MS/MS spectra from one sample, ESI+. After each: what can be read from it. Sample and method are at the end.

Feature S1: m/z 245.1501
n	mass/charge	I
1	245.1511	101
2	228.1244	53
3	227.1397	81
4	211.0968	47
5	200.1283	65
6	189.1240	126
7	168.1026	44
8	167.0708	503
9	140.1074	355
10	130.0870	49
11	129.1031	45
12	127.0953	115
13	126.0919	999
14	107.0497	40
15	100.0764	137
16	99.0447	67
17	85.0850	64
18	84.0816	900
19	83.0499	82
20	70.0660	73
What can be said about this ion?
Likely formula C11H20N2O4 ([M+H]+, ion C11H21N2O4+). Likely class: Carboxylic acids and derivatives. Eluted at 4.1 min.
Candidates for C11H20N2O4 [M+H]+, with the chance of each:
CCC(=O)NC(CCCCNC(C)=O)C(=O)O (in silico) (0.12)
other (0.88)
Peak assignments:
70.0660 = C4H8N+ (loss of C7H13NO4)
83.0499 = C5H7O+ (loss of C6H14N2O3)
84.0816 = C5H10N+ (loss of C6H11NO4)
99.0447 = C5H7O2+ (loss of C6H14N2O2)
100.0764 = C5H10NO+ (loss of C6H11NO3)
107.0497 = C7H7O+ (loss of C4H14N2O3)
126.0919 = C7H12NO+ (loss of C4H9NO3)
129.1031 = C6H13N2O+ (loss of C5H8O3)
130.0870 = C6H12NO2+ (loss of C5H9NO2)
140.1074 = C8H14NO+ (loss of C3H7NO3)
167.0708 = C9H11O3+ (loss of C2H10N2O)
168.1026 = C9H14NO2+ (loss of C2H7NO2)
189.1240 = C8H17N2O3+ (loss of C3H4O)
200.1283 = C10H18NO3+ (loss of CH3NO)
227.1397 = C11H19N2O3+ (loss of H2O)
228.1244 = C11H18NO4+ (loss of NH3)
245.1511 = C11H21N2O4+ (precursor)

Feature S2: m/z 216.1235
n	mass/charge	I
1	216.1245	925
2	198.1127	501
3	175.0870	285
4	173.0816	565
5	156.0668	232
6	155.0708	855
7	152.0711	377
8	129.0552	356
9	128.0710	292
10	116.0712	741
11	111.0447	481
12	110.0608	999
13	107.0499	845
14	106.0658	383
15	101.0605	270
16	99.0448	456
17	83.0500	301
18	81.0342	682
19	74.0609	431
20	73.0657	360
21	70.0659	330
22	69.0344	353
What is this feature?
Composition C10H18NO4+; not identified further. Eluted at 4.2 min.
Peak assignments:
69.0344 = C4H5O+ (loss of C6H13NO3)
70.0659 = C4H8N+ (loss of C6H10O4)
73.0657 = C4H9O+ (loss of C6H9NO3)
74.0609 = C3H8NO+ (loss of C7H10O3)
81.0342 = C5H5O+ (loss of C5H13NO3)
83.0500 = C5H7O+ (loss of C5H11NO3)
99.0448 = C5H7O2+ (loss of C5H11NO2)
101.0605 = C5H9O2+ (loss of C5H9NO2)
106.0658 = C7H8N+ (loss of C3H10O4)
107.0499 = C7H7O+ (loss of C3H11NO3)
110.0608 = C6H8NO+ (loss of C4H10O3)
111.0447 = C6H7O2+ (loss of C4H11NO2)
116.0712 = C5H10NO2+ (loss of C5H8O2)
128.0710 = C6H10NO2+ (loss of C4H8O2)
129.0552 = C6H9O3+ (loss of C4H9NO)
152.0711 = C8H10NO2+ (loss of C2H8O2)
155.0708 = C8H11O3+ (loss of C2H7NO)
156.0668 = C7H10NO3+ (loss of C3H8O)
173.0816 = C8H13O4+ (loss of C2H5N)
198.1127 = C10H16NO3+ (loss of H2O)
216.1245 = C10H18NO4+ (precursor)

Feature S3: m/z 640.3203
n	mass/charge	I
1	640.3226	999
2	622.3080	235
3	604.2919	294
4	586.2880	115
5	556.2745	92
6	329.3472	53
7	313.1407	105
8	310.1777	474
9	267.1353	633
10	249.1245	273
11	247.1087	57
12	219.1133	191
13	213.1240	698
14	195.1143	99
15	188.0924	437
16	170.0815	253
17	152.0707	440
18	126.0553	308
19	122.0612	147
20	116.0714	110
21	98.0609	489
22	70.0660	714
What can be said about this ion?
C32H44FN7O4P+ fits the precursor and fragments; [M+H]+ of C32H43FN7O4P. Structure not assigned. Eluted at 4.2 min.
Peak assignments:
70.0660 = C4H8N+
98.0609 = C5H8NO+
313.1407 = C23H18F+
622.3080 = C32H42FN7O3P+ (loss of H2O)
640.3226 = C32H44FN7O4P+ (precursor)

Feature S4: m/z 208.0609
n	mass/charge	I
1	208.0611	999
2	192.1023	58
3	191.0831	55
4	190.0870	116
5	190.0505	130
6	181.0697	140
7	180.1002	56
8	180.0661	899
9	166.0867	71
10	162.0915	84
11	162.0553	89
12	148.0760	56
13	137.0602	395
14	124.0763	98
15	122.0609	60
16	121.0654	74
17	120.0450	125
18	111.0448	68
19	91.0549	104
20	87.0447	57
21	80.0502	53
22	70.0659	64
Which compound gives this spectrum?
Composition C10H10NO4+; not identified further. Eluted at 4.2 min.
Peak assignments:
80.0502 = C5H6N+ (loss of C5H4O4)
87.0447 = C4H7O2+ (loss of C6H3NO2)
91.0549 = C7H7+ (loss of C3H3NO4)
111.0448 = C6H7O2+ (loss of C4H3NO2)
120.0450 = C7H6NO+ (loss of C3H4O3)
121.0654 = C8H9O+ (loss of C2HNO3)
122.0609 = C7H8NO+ (loss of C3H2O3)
124.0763 = C7H10NO+ (loss of C3O3)
137.0602 = C8H9O2+ (loss of C2HNO2)
162.0553 = C9H8NO2+ (loss of CH2O2)
180.0661 = C9H10NO3+ (loss of CO)
190.0505 = C10H8NO3+ (loss of H2O)
208.0611 = C10H10NO4+ (precursor)

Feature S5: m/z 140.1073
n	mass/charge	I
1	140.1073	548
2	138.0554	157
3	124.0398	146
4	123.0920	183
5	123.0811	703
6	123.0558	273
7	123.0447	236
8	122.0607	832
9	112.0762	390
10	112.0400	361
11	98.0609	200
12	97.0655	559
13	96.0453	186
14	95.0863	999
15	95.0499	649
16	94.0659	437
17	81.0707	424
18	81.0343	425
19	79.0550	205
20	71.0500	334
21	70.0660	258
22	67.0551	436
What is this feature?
Composition C8H14NO+; not identified further. Co-elutes with S1, which gives this ion as a fragment: possibly formed in the source. Eluted at 4.2 min.
Peak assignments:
67.0551 = C5H7+ (loss of C3H7NO)
70.0660 = C4H8N+ (loss of C4H6O)
71.0500 = C4H7O+ (loss of C4H7N)
79.0550 = C6H7+ (loss of C2H7NO)
81.0343 = C5H5O+ (loss of C3H9N)
81.0707 = C6H9+ (loss of C2H5NO)
94.0659 = C6H8N+ (loss of C2H6O)
95.0499 = C6H7O+ (loss of C2H7N)
95.0863 = C7H11+ (loss of CH3NO)
96.0453 = C5H6NO+ (loss of C3H8)
97.0655 = C6H9O+ (loss of C2H5N)
98.0609 = C5H8NO+ (loss of C3H6)
112.0762 = C6H10NO+ (loss of C2H4)
123.0811 = C8H11O+ (loss of NH3)
140.1073 = C8H14NO+ (precursor)

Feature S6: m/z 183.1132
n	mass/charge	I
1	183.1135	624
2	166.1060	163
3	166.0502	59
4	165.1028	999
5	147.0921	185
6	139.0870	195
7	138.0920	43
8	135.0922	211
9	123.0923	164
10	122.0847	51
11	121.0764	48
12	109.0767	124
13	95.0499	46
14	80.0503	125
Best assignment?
Likely formula C9H14N2O2 ([M+H]+, ion C9H15N2O2+). Eluted at 4.2 min.
Peak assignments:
80.0503 = C5H6N+ (loss of C4H9NO2)
95.0499 = C6H7O+ (loss of C3H8N2O)
109.0767 = C6H9N2+ (loss of C3H6O2)
121.0764 = C7H9N2+ (loss of C2H6O2)
123.0923 = C7H11N2+ (loss of C2H4O2)
135.0922 = C8H11N2+ (loss of CH4O2)
138.0920 = C8H12NO+ (loss of CH3NO)
139.0870 = C7H11N2O+ (loss of C2H4O)
147.0921 = C9H11N2+ (loss of 2 H2O)
165.1028 = C9H13N2O+ (loss of H2O)
183.1135 = C9H15N2O2+ (precursor)

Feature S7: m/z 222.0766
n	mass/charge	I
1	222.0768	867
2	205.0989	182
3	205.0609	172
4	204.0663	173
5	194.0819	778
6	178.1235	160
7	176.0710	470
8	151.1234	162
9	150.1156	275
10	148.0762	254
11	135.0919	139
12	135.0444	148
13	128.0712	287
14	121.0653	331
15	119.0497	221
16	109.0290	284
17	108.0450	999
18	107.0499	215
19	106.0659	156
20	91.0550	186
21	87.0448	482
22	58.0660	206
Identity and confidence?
Composition C11H12NO4+; not identified further. Eluted at 4.2 min.
Peak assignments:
58.0660 = C3H8N+ (loss of C8H4O4)
87.0448 = C4H7O2+ (loss of C7H5NO2)
91.0550 = C7H7+ (loss of C4H5NO4)
106.0659 = C7H8N+ (loss of C4H4O4)
107.0499 = C7H7O+ (loss of C4H5NO3)
108.0450 = C6H6NO+ (loss of C5H6O3)
109.0290 = C6H5O2+ (loss of C5H7NO2)
119.0497 = C8H7O+ (loss of C3H5NO3)
121.0653 = C8H9O+ (loss of C3H3NO3)
135.0444 = C8H7O2+ (loss of C3H5NO2)
148.0762 = C9H10NO+ (loss of C2H2O3)
176.0710 = C10H10NO2+ (loss of CH2O2)
194.0819 = C10H12NO3+ (loss of CO)
204.0663 = C11H10NO3+ (loss of H2O)
222.0768 = C11H12NO4+ (precursor)

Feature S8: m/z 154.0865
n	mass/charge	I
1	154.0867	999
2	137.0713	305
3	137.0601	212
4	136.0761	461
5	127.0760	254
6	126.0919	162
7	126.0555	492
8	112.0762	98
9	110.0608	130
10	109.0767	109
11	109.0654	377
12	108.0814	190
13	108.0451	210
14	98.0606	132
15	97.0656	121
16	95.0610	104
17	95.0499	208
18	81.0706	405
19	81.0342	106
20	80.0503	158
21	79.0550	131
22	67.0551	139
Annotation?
Composition C8H12NO2+; not identified further. Eluted at 4.2 min.
Peak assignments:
67.0551 = C5H7+ (loss of C3H5NO2)
79.0550 = C6H7+ (loss of C2H5NO2)
80.0503 = C5H6N+ (loss of C3H6O2)
81.0342 = C5H5O+ (loss of C3H7NO)
81.0706 = C6H9+ (loss of C2H3NO2)
95.0499 = C6H7O+ (loss of C2H5NO)
97.0656 = C6H9O+ (loss of C2H3NO)
98.0606 = C5H8NO+ (loss of C3H4O)
108.0451 = C6H6NO+ (loss of C2H6O)
108.0814 = C7H10N+ (loss of CH2O2)
109.0654 = C7H9O+ (loss of CH3NO)
110.0608 = C6H8NO+ (loss of C2H4O)
112.0762 = C6H10NO+ (loss of C2H2O)
126.0555 = C6H8NO2+ (loss of C2H4)
126.0919 = C7H12NO+ (loss of CO)
127.0760 = C7H11O2+ (loss of HCN)
136.0761 = C8H10NO+ (loss of H2O)
137.0601 = C8H9O2+ (loss of NH3)
154.0867 = C8H12NO2+ (precursor)

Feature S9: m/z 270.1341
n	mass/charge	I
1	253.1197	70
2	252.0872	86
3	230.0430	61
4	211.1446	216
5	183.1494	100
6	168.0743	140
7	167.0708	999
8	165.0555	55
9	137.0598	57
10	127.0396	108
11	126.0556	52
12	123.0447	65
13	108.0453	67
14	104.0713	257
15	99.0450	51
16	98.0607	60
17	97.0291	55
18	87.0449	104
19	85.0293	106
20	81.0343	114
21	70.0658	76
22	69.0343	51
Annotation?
Likely formula C13H19NO5 ([M+H]+, ion C13H20NO5+). Eluted at 4.2 min.
Peak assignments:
69.0343 = C4H5O+
70.0658 = C4H8N+
81.0343 = C5H5O+ (loss of C8H15NO4)
85.0293 = C4H5O2+ (loss of C9H15NO3)
87.0449 = C4H7O2+ (loss of C9H13NO3)
97.0291 = C5H5O2+ (loss of C8H15NO3)
98.0607 = C5H8NO+ (loss of C8H12O4)
99.0450 = C5H7O2+ (loss of C8H13NO3)
104.0713 = C4H10NO2+ (loss of C9H10O3)
108.0453 = C6H6NO+ (loss of C7H14O4)
123.0447 = C7H7O2+ (loss of C6H13NO3)
126.0556 = C6H8NO2+ (loss of C7H12O3)
127.0396 = C6H7O3+ (loss of C7H13NO2)
137.0598 = C8H9O2+ (loss of C5H11NO3)
165.0555 = C9H9O3+ (loss of C4H11NO2)
167.0708 = C9H11O3+ (loss of C4H9NO2)

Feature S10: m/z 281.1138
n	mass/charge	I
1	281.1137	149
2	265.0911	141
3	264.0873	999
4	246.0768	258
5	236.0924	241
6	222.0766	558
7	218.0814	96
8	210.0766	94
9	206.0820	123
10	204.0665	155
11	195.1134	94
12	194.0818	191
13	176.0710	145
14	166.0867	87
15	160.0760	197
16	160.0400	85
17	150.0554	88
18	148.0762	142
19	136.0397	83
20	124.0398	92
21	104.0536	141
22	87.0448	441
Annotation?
Likely formula C13H16N2O5 ([M+H]+, ion C13H17N2O5+). Eluted at 4.3 min.
Peak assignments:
87.0448 = C4H7O2+ (loss of C9H10N2O3)
124.0398 = C6H6NO2+ (loss of C7H11NO3)
136.0397 = C7H6NO2+ (loss of C6H11NO3)
148.0762 = C9H10NO+ (loss of C4H7NO4)
150.0554 = C8H8NO2+ (loss of C5H9NO3)
160.0400 = C9H6NO2+ (loss of C4H11NO3)
160.0760 = C10H10NO+ (loss of C3H7NO4)
166.0867 = C9H12NO2+ (loss of C4H5NO3)
176.0710 = C10H10NO2+ (loss of C3H7NO3)
194.0818 = C10H12NO3+ (loss of C3H5NO2)
195.1134 = C10H15N2O2+ (loss of C3H2O3)
204.0665 = C11H10NO3+ (loss of C2H7NO2)
206.0820 = C11H12NO3+ (loss of C2H5NO2)
210.0766 = C10H12NO4+ (loss of C3H5NO)
218.0814 = C12H12NO3+ (loss of CH5NO2)
222.0766 = C11H12NO4+ (loss of C2H5NO)
236.0924 = C12H14NO4+ (loss of CH3NO)
246.0768 = C13H12NO4+ (loss of H2O + NH3)
264.0873 = C13H14NO5+ (loss of NH3)
281.1137 = C13H17N2O5+ (precursor)

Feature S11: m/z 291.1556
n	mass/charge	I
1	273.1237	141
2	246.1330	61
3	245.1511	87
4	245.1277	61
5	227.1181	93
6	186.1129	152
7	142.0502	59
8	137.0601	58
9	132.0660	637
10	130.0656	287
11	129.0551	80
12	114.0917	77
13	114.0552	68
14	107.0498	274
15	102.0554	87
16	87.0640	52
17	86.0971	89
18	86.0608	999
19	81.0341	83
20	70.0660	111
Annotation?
Likely formula C12H22N2O6 ([M+H]+, ion C12H23N2O6+). Likely class: Carboxylic acids and derivatives. Eluted at 4.3 min.
Peak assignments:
70.0660 = C4H8N+
81.0341 = C5H5O+
86.0608 = C4H8NO+
86.0971 = C5H12N+
102.0554 = C4H8NO2+ (loss of C8H15NO4)
107.0498 = C7H7O+ (loss of C5H16N2O5)
114.0552 = C5H8NO2+ (loss of C7H15NO4)
114.0917 = C6H12NO+ (loss of C6H11NO5)
129.0551 = C6H9O3+ (loss of C6H14N2O3)
130.0656 = C9H8N+ (loss of C3H15NO6)
132.0660 = C5H10NO3+ (loss of C7H13NO3)
137.0601 = C8H9O2+ (loss of C4H14N2O4)
142.0502 = C6H8NO3+ (loss of C6H15NO3)
186.1129 = C9H16NO3+ (loss of C3H7NO3)
245.1511 = C11H21N2O4+ (loss of CH2O2)

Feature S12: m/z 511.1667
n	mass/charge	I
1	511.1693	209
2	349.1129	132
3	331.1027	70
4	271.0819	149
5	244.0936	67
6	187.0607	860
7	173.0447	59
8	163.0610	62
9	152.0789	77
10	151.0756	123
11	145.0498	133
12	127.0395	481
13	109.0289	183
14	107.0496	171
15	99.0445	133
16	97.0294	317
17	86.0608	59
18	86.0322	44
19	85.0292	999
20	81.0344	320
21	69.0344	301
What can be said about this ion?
Composition C20H31O15+; not identified further. Eluted at 4.3 min.
Peak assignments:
69.0344 = C4H5O+
81.0344 = C5H5O+
85.0292 = C4H5O2+
97.0294 = C5H5O2+
99.0445 = C5H7O2+
107.0496 = C7H7O+
109.0289 = C6H5O2+
127.0395 = C6H7O3+
145.0498 = C6H9O4+
151.0756 = C9H11O2+
163.0610 = C6H11O5+
173.0447 = C7H9O5+
187.0607 = C8H11O5+
271.0819 = C12H15O7+
511.1693 = C20H31O15+ (precursor)

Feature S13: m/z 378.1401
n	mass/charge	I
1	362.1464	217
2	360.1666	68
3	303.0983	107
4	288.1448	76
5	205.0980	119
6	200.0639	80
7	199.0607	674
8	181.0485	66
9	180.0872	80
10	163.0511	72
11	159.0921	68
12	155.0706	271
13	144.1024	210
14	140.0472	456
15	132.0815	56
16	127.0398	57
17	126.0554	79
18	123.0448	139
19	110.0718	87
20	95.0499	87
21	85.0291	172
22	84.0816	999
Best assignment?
Composition C15H24NO10+; not identified further. Likely class: Tannins. Eluted at 4.3 min.
Peak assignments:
85.0291 = C4H5O2+
95.0499 = C6H7O+
123.0448 = C7H7O2+
127.0398 = C6H7O3+
140.0472 = C7H8O3+•
155.0706 = C8H11O3+
180.0872 = C6H14NO5+ (loss of C9H10O5)
199.0607 = C9H11O5+ (loss of C6H13NO5)
288.1448 = C13H22NO6+ (loss of C2H2O4)

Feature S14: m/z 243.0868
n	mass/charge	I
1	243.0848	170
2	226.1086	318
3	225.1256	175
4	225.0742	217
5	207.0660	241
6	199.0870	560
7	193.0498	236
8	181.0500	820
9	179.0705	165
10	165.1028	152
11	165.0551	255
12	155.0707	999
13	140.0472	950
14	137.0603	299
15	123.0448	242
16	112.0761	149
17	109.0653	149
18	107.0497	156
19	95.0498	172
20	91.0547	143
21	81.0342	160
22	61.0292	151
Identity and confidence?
Formula only (level 4): C11H14O6, [M+H]+. Eluted at 4.3 min.
Peak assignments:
61.0292 = C2H5O2+ (loss of C9H10O4)
81.0342 = C5H5O+ (loss of C6H10O5)
91.0547 = C7H7+ (loss of C4H8O6)
95.0498 = C6H7O+ (loss of C5H8O5)
107.0497 = C7H7O+ (loss of C4H8O5)
109.0653 = C7H9O+ (loss of C4H6O5)
123.0448 = C7H7O2+ (loss of C4H8O4)
137.0603 = C8H9O2+ (loss of C3H6O4)
140.0472 = C7H8O3+•
155.0707 = C8H11O3+ (loss of C3H4O3)
165.0551 = C9H9O3+ (loss of C2H6O3)
179.0705 = C10H11O3+ (loss of CH2O2 + H2O)
181.0500 = C9H9O4+ (loss of C2H6O2)
193.0498 = C10H9O4+ (loss of CH6O2)
207.0660 = C11H11O4+ (loss of 2 H2O)
243.0848 = C11H15O6+ (precursor)

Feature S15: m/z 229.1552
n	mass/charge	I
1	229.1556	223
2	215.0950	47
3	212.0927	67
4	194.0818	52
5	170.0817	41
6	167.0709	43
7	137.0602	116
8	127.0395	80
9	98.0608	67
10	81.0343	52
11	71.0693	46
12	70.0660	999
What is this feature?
Likely formula C11H20N2O3 ([M+H]+, ion C11H21N2O3+). Likely class: Carboxylic acids and derivatives. Eluted at 4.3 min.
Peak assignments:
70.0660 = C4H8N+ (loss of C7H13NO3)
81.0343 = C5H5O+ (loss of C6H16N2O2)
98.0608 = C5H8NO+ (loss of C6H13NO2)
127.0395 = C6H7O3+ (loss of C5H14N2)
137.0602 = C8H9O2+ (loss of C3H12N2O)
170.0817 = C8H12NO3+ (loss of C3H9N)
229.1556 = C11H21N2O3+ (precursor)

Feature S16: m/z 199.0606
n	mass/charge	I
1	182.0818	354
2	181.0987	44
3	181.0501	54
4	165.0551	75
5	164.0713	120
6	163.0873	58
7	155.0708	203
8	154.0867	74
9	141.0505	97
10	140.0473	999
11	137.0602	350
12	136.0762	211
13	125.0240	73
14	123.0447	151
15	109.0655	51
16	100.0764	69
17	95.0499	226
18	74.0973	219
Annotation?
Likely formula C9H10O5 ([M+H]+, ion C9H11O5+). Likely class: Benzene and substituted derivatives. Eluted at 4.3 min.
Candidates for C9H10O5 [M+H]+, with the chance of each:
Syringic acid, COc1cc(C(=O)O)cc(OC)c1O (0.14)
3-Hydroxy-4,5-dimethoxybenzoic acid, COc1cc(C(=O)O)cc(O)c1OC (0.08)
other (0.78)
Peak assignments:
95.0499 = C6H7O+ (loss of C3H4O4)
109.0655 = C7H9O+ (loss of C2H2O4)
123.0447 = C7H7O2+ (loss of C2H4O3)
125.0240 = C6H5O3+ (loss of C3H6O2)
137.0602 = C8H9O2+ (loss of CH2O3)
140.0473 = C7H8O3+•
155.0708 = C8H11O3+ (loss of CO2)
181.0501 = C9H9O4+ (loss of H2O)

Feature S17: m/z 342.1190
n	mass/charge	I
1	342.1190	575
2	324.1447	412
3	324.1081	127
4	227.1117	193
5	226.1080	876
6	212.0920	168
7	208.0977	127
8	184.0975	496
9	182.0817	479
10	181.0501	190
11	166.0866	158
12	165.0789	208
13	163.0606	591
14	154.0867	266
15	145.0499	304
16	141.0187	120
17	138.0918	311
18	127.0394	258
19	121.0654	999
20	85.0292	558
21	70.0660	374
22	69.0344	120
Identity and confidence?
Likely formula C15H19NO8 ([M+H]+, ion C15H20NO8+). Eluted at 4.3 min.
Peak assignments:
69.0344 = C4H5O+
70.0660 = C4H8N+
85.0292 = C4H5O2+
121.0654 = C8H9O+
127.0394 = C6H7O3+
138.0918 = C8H12NO+
141.0187 = C6H5O4+
145.0499 = C6H9O4+ (loss of C9H11NO4)
154.0867 = C8H12NO2+ (loss of C7H8O6)
163.0606 = C6H11O5+ (loss of C9H9NO3)
165.0789 = C9H11NO2+•
166.0866 = C9H12NO2+ (loss of C6H8O6)
181.0501 = C9H9O4+ (loss of C6H11NO4)
182.0817 = C9H12NO3+ (loss of C6H8O5)
184.0975 = C9H14NO3+ (loss of C6H6O5)
208.0977 = C11H14NO3+ (loss of C4H6O5)
212.0920 = C10H14NO4+ (loss of C5H6O4)
226.1080 = C11H16NO4+ (loss of C4H4O4)
342.1190 = C15H20NO8+ (precursor)

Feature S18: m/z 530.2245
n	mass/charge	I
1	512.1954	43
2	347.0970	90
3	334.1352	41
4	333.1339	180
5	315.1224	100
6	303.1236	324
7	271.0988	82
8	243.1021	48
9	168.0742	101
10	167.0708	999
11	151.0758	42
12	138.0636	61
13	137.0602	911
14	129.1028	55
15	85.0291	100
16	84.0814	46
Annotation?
Likely formula C24H32O12 ([M+NH4]+, ion C24H36NO12+). Eluted at 4.4 min.
Peak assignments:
85.0291 = C4H5O2+
137.0602 = C8H9O2+
151.0758 = C9H11O2+
167.0708 = C9H11O3+
243.1021 = C15H15O3+
271.0988 = C16H15O4+
303.1236 = C17H19O5+

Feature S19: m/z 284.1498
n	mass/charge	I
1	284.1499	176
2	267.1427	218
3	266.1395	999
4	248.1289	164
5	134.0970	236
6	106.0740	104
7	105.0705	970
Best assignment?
Likely formula C14H21NO5 ([M+H]+, ion C14H22NO5+). Eluted at 4.4 min.
Candidates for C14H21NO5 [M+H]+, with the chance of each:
3,4,5,6-tetrahydroxy-2-(2-phenylethylamino)hexanal, O=CC(NCCc1ccccc1)C(O)C(O)C(O)CO (0.14)
OCC1OC(O)(CNCCc2ccccc2)C(O)C1O (in silico) (0.05)
OC1COC(O)(CNCCc2ccccc2)C(O)C1O (in silico) (0.05)
OCC1(O)OC(CNCCc2ccccc2)C(O)C1O (0.03)
other (0.73)
Peak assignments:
105.0705 = C8H9+ (loss of C6H13NO5)
134.0970 = C9H12N+ (loss of C5H10O5)
248.1289 = C14H18NO3+ (loss of 2 H2O)
266.1395 = C14H20NO4+ (loss of H2O)
284.1499 = C14H22NO5+ (precursor)

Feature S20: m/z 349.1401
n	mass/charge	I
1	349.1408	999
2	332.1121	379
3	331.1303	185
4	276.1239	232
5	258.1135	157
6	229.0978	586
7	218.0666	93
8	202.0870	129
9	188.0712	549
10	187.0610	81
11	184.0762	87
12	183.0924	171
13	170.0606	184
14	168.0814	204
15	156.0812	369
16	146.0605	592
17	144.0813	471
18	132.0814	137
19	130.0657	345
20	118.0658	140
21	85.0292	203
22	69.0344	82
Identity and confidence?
Likely formula C17H20N2O6 ([M+H]+, ion C17H21N2O6+). Eluted at 4.4 min.
Peak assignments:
69.0344 = C4H5O+
85.0292 = C4H5O2+
118.0658 = C8H8N+
130.0657 = C9H8N+
132.0814 = C9H10N+
144.0813 = C10H10N+
146.0605 = C9H8NO+
156.0812 = C11H10N+ (loss of C6H11NO6)
168.0814 = C12H10N+ (loss of C5H11NO6)
170.0606 = C11H8NO+ (loss of C6H13NO5)
183.0924 = C12H11N2+ (loss of C5H10O6)
184.0762 = C12H10NO+ (loss of C5H11NO5)
187.0610 = C8H11O5+ (loss of C9H10N2O)
188.0712 = C11H10NO2+ (loss of C6H11NO4)
202.0870 = C12H12NO2+ (loss of C5H9NO4)
218.0666 = C8H12NO6+ (loss of C9H9N)
229.0978 = C13H13N2O2+ (loss of C4H8O4)
258.1135 = C15H16NO3+ (loss of C2H5NO3)
276.1239 = C15H18NO4+ (loss of C2H3NO2)
331.1303 = C17H19N2O5+ (loss of H2O)
349.1408 = C17H21N2O6+ (precursor)

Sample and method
Species: Cyrtopodium glutiniferum
Mass spectrometer: Q Exactive Plus
Preparation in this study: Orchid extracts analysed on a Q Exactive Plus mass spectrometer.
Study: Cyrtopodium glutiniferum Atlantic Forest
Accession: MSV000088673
